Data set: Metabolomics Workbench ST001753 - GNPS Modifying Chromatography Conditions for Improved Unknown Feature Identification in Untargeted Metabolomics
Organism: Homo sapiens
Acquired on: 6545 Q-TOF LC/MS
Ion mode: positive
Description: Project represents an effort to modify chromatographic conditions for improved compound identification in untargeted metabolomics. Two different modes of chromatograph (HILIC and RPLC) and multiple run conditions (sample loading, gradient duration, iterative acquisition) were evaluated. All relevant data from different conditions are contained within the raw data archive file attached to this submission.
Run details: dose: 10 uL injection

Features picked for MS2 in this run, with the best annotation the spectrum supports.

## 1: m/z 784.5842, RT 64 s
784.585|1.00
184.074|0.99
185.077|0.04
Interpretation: C44H83NO8P+; most likely C44H82NO8P as [M+H]+. No structure assigned. Likely class: Glycerophospholipids.
Peak formulas, by exact mass: m/z 184.074 C5H15NO4P+ | m/z 784.585 C44H83NO8P+ precursor

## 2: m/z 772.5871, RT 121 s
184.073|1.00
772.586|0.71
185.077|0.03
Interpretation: C43H83NO8P+; most likely C43H82NO8P as [M+H]+. No structure assigned. Likely class: Glycerophospholipids.
Peak formulas, by exact mass: m/z 184.073 C5H15NO4P+ | m/z 772.586 C43H83NO8P+ precursor

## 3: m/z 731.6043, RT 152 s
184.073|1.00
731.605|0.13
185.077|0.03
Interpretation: [M+H]+ of SM 36:1;O2, C41H83N2O6P (rule-based lipid annotation).
Peak formulas, by exact mass: m/z 184.073 C5H15NO4P+ | m/z 731.605 C41H84N2O6P+ precursor

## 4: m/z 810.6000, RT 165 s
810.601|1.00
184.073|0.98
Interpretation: C46H85NO8P+; most likely C46H84NO8P as [M+H]+. No structure assigned. Likely class: Glycerophospholipids.
Peak formulas, by exact mass: m/z 184.073 C5H15NO4P+ | m/z 810.601 C46H85NO8P+ precursor

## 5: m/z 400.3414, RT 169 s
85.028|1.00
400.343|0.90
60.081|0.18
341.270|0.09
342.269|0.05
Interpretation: Composition C23H46NO4+; not identified further. Likely class: Fatty Acyls.
Peak formulas, by exact mass: m/z 60.081 C3H10N+ | m/z 85.028 C4H5O2+ | m/z 341.270 C20H37O4+ | m/z 400.343 C23H46NO4+ precursor
